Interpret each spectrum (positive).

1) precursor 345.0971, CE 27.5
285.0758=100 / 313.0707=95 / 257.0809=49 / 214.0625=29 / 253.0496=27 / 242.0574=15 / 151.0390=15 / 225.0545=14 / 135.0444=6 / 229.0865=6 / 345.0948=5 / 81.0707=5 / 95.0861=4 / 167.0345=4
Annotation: Ion C18H17O7+, likely [M+H]+ of C18H16O7; structure open. Estimated probability 0.84.
Peaks:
  81.0707: C6H9+
  95.0861: C7H11+
  135.0444: C8H7O2+
  151.0390: C8H7O3+
  167.0345: C8H7O4+
  214.0625: C13H10O3+•
  225.0545: C14H9O3+
  229.0865: C14H13O3+
  242.0574: C14H10O4+•
  253.0496: C15H9O4+
  257.0809: C15H13O4+
  285.0758: C16H13O5+
  313.0707: C17H13O6+
  345.0948: C18H17O7+ (precursor)

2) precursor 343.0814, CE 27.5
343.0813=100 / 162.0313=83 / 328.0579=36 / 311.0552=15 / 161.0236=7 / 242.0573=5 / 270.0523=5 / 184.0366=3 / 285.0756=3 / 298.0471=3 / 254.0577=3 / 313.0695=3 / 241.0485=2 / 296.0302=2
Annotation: Ion C18H15O7+, likely [M+H]+ of C18H14O7; structure open. Estimated probability 1.00.
Peaks:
  161.0236: C9H5O3+
  162.0313: C9H6O3+•
  311.0552: C17H11O6+
  328.0579: C17H12O7+•
  343.0813: C18H15O7+ (precursor)

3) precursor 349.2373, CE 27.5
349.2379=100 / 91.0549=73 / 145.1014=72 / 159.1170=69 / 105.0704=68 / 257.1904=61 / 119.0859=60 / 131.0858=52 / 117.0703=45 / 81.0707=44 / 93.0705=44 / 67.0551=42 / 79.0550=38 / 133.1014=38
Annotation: The ion is C21H33O4+. Estimated probability 1.00.
Peaks:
  67.0551: C5H7+
  79.0550: C6H7+
  81.0707: C6H9+
  91.0549: C7H7+
  93.0705: C7H9+
  105.0704: C8H9+
  117.0703: C9H9+
  119.0859: C9H11+
  131.0858: C10H11+
  133.1014: C10H13+
  145.1014: C11H13+
  159.1170: C12H15+
  257.1904: C18H25O+
  349.2379: C21H33O4+ (precursor)

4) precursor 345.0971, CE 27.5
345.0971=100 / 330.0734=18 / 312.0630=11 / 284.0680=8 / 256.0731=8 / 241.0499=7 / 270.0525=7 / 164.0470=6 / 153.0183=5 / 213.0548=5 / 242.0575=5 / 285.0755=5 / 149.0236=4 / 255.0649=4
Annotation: Ion C18H17O7+, likely [M+H]+ of C18H16O7; structure open. Estimated probability 1.00.
Peaks:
  149.0236: C8H5O3+
  153.0183: C7H5O4+
  164.0470: C9H8O3+•
  213.0548: C13H9O3+
  241.0499: C14H9O4+
  242.0575: C14H10O4+•
  255.0649: C15H11O4+
  256.0731: C15H12O4+•
  270.0525: C15H10O5+•
  284.0680: C16H12O5+•
  285.0755: C16H13O5+
  312.0630: C17H12O6+•
  330.0734: C17H14O7+•
  345.0971: C18H17O7+ (precursor)

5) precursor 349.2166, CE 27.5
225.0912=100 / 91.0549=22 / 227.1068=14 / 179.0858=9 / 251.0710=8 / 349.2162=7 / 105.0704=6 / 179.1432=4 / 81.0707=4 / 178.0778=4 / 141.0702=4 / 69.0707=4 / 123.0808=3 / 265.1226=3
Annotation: The ion is C24H29O2+. Estimated probability 0.98.
Peaks:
  81.0707: C6H9+
  91.0549: C7H7+
  105.0704: C8H9+
  141.0702: C11H9+
  179.0858: C14H11+
  179.1432: C12H19O+
  225.0912: C15H13O2+
  227.1068: C15H15O2+
  349.2162: C24H29O2+ (precursor)

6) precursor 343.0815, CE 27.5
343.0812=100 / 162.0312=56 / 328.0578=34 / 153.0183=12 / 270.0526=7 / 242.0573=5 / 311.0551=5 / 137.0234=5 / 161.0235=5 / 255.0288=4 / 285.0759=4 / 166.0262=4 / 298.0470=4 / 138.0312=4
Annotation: Ion C18H15O7+, likely [M+H]+ of C18H14O7; structure open. Class: Isoflavonoids. Estimated probability 0.97.
Peaks:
  137.0234: C7H5O3+
  153.0183: C7H5O4+
  161.0235: C9H5O3+
  162.0312: C9H6O3+•
  270.0526: C15H10O5+•
  285.0759: C16H13O5+
  311.0551: C17H11O6+
  328.0578: C17H12O7+•
  343.0812: C18H15O7+ (precursor)

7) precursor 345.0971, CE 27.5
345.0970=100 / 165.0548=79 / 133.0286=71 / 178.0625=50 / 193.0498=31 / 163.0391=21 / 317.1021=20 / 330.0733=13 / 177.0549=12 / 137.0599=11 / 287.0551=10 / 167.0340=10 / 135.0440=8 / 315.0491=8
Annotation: Ion C18H17O7+, likely [M+H]+ of C18H16O7; structure open. Estimated probability 0.85.
Peaks:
  133.0286: C8H5O2+
  135.0440: C8H7O2+
  137.0599: C8H9O2+
  163.0391: C9H7O3+
  165.0548: C9H9O3+
  167.0340: C8H7O4+
  177.0549: C10H9O3+
  178.0625: C10H10O3+•
  193.0498: C10H9O4+
  287.0551: C15H11O6+
  317.1021: C17H17O6+
  330.0733: C17H14O7+•
  345.0970: C18H17O7+ (precursor)

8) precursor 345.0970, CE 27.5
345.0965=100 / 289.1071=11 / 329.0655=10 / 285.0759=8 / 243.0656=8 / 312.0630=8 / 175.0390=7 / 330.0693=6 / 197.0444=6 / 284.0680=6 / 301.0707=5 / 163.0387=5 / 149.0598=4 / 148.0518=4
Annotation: Ion C18H17O7+, likely [M+H]+ of C18H16O7; structure open. Estimated probability 0.99.
Peaks:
  148.0518: C9H8O2+•
  149.0598: C9H9O2+
  163.0387: C9H7O3+
  175.0390: C10H7O3+
  197.0444: C9H9O5+
  243.0656: C14H11O4+
  284.0680: C16H12O5+•
  285.0759: C16H13O5+
  289.1071: C16H17O5+
  301.0707: C16H13O6+
  312.0630: C17H12O6+•
  329.0655: C17H13O7+
  345.0965: C18H17O7+ (precursor)

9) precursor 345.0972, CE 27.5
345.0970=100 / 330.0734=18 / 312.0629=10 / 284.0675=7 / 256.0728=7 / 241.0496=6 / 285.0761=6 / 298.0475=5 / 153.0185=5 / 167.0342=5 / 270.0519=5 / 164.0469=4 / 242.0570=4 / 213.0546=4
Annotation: Ion C18H17O7+, likely [M+H]+ of C18H16O7; structure open. Estimated probability 1.00.
Peaks:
  153.0185: C7H5O4+
  164.0469: C9H8O3+•
  167.0342: C8H7O4+
  213.0546: C13H9O3+
  241.0496: C14H9O4+
  242.0570: C14H10O4+•
  256.0728: C15H12O4+•
  270.0519: C15H10O5+•
  284.0675: C16H12O5+•
  285.0761: C16H13O5+
  298.0475: C16H10O6+•
  312.0629: C17H12O6+•
  330.0734: C17H14O7+•
  345.0970: C18H17O7+ (precursor)

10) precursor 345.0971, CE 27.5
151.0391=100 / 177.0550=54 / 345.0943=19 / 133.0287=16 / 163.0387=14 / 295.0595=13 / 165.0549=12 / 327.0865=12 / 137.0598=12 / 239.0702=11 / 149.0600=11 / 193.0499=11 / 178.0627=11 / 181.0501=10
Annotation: The ion is C18H17O7+. Estimated probability 1.00.
Peaks:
  133.0287: C8H5O2+
  137.0598: C8H9O2+
  149.0600: C9H9O2+
  151.0391: C8H7O3+
  163.0387: C9H7O3+
  165.0549: C9H9O3+
  177.0550: C10H9O3+
  178.0627: C10H10O3+•
  181.0501: C9H9O4+
  193.0499: C10H9O4+
  239.0702: C15H11O3+
  327.0865: C18H15O6+
  345.0943: C18H17O7+ (precursor)

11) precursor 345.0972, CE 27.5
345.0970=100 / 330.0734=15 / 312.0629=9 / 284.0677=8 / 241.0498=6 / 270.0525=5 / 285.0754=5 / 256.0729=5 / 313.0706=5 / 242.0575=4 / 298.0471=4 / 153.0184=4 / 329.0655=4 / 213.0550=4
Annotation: Ion C18H17O7+, likely [M+H]+ of C18H16O7; structure open. Class: Isoflavonoids. Estimated probability 0.96.
Peaks:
  153.0184: C7H5O4+
  213.0550: C13H9O3+
  241.0498: C14H9O4+
  242.0575: C14H10O4+•
  256.0729: C15H12O4+•
  270.0525: C15H10O5+•
  284.0677: C16H12O5+•
  285.0754: C16H13O5+
  298.0471: C16H10O6+•
  312.0629: C17H12O6+•
  313.0706: C17H13O6+
  329.0655: C17H13O7+
  330.0734: C17H14O7+•
  345.0970: C18H17O7+ (precursor)

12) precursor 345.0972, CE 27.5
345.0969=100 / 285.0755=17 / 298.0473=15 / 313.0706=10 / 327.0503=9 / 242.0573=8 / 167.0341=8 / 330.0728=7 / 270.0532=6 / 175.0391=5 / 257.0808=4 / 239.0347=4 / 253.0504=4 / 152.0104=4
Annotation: Ion C18H17O7+, likely [M+H]+ of C18H16O7; structure open. Class: Isoflavonoids. Estimated probability 0.96.
Peaks:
  152.0104: C7H4O4+•
  167.0341: C8H7O4+
  175.0391: C10H7O3+
  242.0573: C14H10O4+•
  253.0504: C15H9O4+
  257.0808: C15H13O4+
  270.0532: C15H10O5+•
  285.0755: C16H13O5+
  298.0473: C16H10O6+•
  313.0706: C17H13O6+
  345.0969: C18H17O7+ (precursor)

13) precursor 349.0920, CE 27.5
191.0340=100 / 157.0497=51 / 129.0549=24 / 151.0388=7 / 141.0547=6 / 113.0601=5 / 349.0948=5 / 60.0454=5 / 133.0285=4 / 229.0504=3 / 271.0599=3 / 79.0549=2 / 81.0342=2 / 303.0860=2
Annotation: Ion C17H17O8+, likely [M+H]+ of C17H16O8; structure open. Estimated probability 0.81.
Peaks:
  113.0601: C6H9O2+
  129.0549: C6H9O3+
  133.0285: C8H5O2+
  141.0547: C7H9O3+
  151.0388: C8H7O3+
  157.0497: C7H9O4+
  191.0340: C10H7O4+
  349.0948: C17H17O8+ (precursor)

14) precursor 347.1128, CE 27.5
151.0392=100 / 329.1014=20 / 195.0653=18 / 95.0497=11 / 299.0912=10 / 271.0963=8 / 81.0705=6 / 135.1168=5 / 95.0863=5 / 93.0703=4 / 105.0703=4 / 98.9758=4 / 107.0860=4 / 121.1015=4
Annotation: Ion C18H19O7+, likely [M+H]+ of C18H18O7; structure open. Estimated probability 0.96.
Peaks:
  81.0705: C6H9+
  93.0703: C7H9+
  95.0497: C6H7O+
  95.0863: C7H11+
  105.0703: C8H9+
  135.1168: C10H15+
  151.0392: C8H7O3+
  195.0653: C10H11O4+
  271.0963: C16H15O4+
  299.0912: C17H15O5+

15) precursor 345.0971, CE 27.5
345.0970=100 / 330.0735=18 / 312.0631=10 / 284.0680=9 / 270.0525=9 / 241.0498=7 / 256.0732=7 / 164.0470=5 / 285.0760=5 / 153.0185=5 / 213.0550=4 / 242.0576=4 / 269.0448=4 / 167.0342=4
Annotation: Ion C18H17O7+, likely [M+H]+ of C18H16O7; structure open. Estimated probability 1.00.
Peaks:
  153.0185: C7H5O4+
  164.0470: C9H8O3+•
  167.0342: C8H7O4+
  213.0550: C13H9O3+
  241.0498: C14H9O4+
  242.0576: C14H10O4+•
  256.0732: C15H12O4+•
  269.0448: C15H9O5+
  270.0525: C15H10O5+•
  284.0680: C16H12O5+•
  285.0760: C16H13O5+
  312.0631: C17H12O6+•
  330.0735: C17H14O7+•
  345.0970: C18H17O7+ (precursor)

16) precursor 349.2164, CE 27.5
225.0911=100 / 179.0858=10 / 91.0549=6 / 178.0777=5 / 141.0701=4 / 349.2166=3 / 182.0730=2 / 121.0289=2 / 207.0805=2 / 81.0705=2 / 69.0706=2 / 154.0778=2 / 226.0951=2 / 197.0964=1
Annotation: The ion is C24H29O2+. Estimated probability 0.98.
Peaks:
  91.0549: C7H7+
  141.0701: C11H9+
  179.0858: C14H11+
  225.0911: C15H13O2+
  349.2166: C24H29O2+ (precursor)

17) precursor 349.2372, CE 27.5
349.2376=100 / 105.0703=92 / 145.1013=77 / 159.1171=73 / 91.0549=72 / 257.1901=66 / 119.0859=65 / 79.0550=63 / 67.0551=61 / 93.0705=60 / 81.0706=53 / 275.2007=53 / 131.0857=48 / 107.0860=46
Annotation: The ion is C21H33O4+. Estimated probability 1.00.
Peaks:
  67.0551: C5H7+
  79.0550: C6H7+
  81.0706: C6H9+
  91.0549: C7H7+
  93.0705: C7H9+
  105.0703: C8H9+
  107.0860: C8H11+
  119.0859: C9H11+
  131.0857: C10H11+
  145.1013: C11H13+
  159.1171: C12H15+
  257.1901: C18H25O+
  275.2007: C18H27O2+
  349.2376: C21H33O4+ (precursor)

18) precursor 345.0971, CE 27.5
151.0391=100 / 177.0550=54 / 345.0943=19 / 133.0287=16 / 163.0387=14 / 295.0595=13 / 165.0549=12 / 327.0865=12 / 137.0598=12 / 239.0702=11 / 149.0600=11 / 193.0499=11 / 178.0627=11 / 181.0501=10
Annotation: The ion is C18H17O7+. Estimated probability 1.00.
Peaks:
  133.0287: C8H5O2+
  137.0598: C8H9O2+
  149.0600: C9H9O2+
  151.0391: C8H7O3+
  163.0387: C9H7O3+
  165.0549: C9H9O3+
  177.0550: C10H9O3+
  178.0627: C10H10O3+•
  181.0501: C9H9O4+
  193.0499: C10H9O4+
  239.0702: C15H11O3+
  327.0865: C18H15O6+
  345.0943: C18H17O7+ (precursor)

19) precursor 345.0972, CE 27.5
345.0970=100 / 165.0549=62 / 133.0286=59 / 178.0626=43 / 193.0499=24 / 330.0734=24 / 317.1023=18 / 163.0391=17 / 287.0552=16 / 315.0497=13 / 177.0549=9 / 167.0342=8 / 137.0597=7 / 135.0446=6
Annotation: Ion C18H17O7+, likely [M+H]+ of C18H16O7; structure open. Estimated probability 0.85.
Peaks:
  133.0286: C8H5O2+
  135.0446: C8H7O2+
  137.0597: C8H9O2+
  163.0391: C9H7O3+
  165.0549: C9H9O3+
  167.0342: C8H7O4+
  177.0549: C10H9O3+
  178.0626: C10H10O3+•
  193.0499: C10H9O4+
  287.0552: C15H11O6+
  315.0497: C16H11O7+
  317.1023: C17H17O6+
  330.0734: C17H14O7+•
  345.0970: C18H17O7+ (precursor)

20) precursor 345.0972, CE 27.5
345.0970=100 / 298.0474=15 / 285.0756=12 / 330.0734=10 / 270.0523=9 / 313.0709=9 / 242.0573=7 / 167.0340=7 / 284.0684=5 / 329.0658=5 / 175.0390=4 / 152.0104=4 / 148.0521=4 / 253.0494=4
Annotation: Ion C18H17O7+, likely [M+H]+ of C18H16O7; structure open. Class: Isoflavonoids. Estimated probability 0.99.
Peaks:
  148.0521: C9H8O2+•
  152.0104: C7H4O4+•
  167.0340: C8H7O4+
  175.0390: C10H7O3+
  242.0573: C14H10O4+•
  253.0494: C15H9O4+
  270.0523: C15H10O5+•
  284.0684: C16H12O5+•
  285.0756: C16H13O5+
  298.0474: C16H10O6+•
  313.0709: C17H13O6+
  329.0658: C17H13O7+
  330.0734: C17H14O7+•
  345.0970: C18H17O7+ (precursor)

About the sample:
Study organism: Amorpha fruticosa
Instrument: Q Exactive
Title: Reference metabolome of Amorpha fruticosa, several tissues, redundant spectra removed
